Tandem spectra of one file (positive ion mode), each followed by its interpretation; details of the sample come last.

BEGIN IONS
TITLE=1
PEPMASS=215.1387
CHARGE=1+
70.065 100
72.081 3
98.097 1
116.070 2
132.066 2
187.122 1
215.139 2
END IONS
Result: Ion formula C10H19N2O3+; adduct and structure open. Likely class: Carboxylic acids and derivatives. Possibly formed in the source. RT = 12.0 min CE 50.
Annotated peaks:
  215.139: C10H19N2O3+ (precursor)
  70.065: C4H8N+

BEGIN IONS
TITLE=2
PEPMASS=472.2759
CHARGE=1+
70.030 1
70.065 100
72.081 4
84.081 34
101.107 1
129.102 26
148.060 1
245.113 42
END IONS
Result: Ion formula C21H38N5O7+; adduct and structure open. RT = 12.0 min CE 50.
Annotated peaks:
  245.113: C10H17N2O5+
  129.102: C6H13N2O+
  84.081: C5H10N+
  70.065: C4H8N+

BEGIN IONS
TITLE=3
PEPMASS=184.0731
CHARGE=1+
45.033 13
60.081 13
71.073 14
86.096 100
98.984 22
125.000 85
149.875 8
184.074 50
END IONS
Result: Ion formula C5H15NO4P+; adduct and structure open. RT = 12.0 min CE 50.
Annotated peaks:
  184.074: C5H15NO4P+ (precursor)
  125.000: C2H6O4P+ (C3H9N lost)
  98.984: H4O4P+ (C5H11N lost)
  86.096: C5H12N+ (H3PO4 lost)
  60.081: C3H10N+
  45.033: C2H5O+

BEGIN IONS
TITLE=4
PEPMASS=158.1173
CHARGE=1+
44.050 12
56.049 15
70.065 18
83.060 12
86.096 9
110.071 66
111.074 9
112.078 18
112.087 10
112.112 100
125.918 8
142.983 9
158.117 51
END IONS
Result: Ion C8H16NO2+, likely [M+H]+ of C8H15NO2; structure open. Likely class: Carboxylic acids and derivatives. RT = 12.0 min CE 50.
Annotated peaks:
  158.117: C8H16NO2+ (precursor)
  112.112: C7H14N+ (CH2O2 lost)
  86.096: C5H12N+ (C3H4O2 lost)
  70.065: C4H8N+ (C4H8O2 lost)
  56.049: C3H6N+
  44.050: C2H6N+

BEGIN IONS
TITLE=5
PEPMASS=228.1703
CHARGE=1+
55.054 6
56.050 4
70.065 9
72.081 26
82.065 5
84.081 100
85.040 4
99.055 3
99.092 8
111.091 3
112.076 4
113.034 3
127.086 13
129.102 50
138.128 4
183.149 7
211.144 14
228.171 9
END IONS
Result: Ion formula C11H22N3O2+; adduct and structure open. Likely class: Carboxylic acids and derivatives. RT = 12.0 min CE 50.
Annotated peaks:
  228.171: C11H22N3O2+ (precursor)
  211.144: C11H19N2O2+ (NH3 lost)
  183.149: C10H19N2O+ (CH3NO lost)
  129.102: C6H13N2O+ (C5H9NO lost)
  127.086: C6H11N2O+
  112.076: C6H10NO+
  99.092: C5H11N2+
  84.081: C5H10N+
  82.065: C5H8N+
  72.081: C4H10N+
  70.065: C4H8N+
  55.054: C4H7+

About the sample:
Mass spectrometer: Thermo Orbitrap Exploris 240
Sample: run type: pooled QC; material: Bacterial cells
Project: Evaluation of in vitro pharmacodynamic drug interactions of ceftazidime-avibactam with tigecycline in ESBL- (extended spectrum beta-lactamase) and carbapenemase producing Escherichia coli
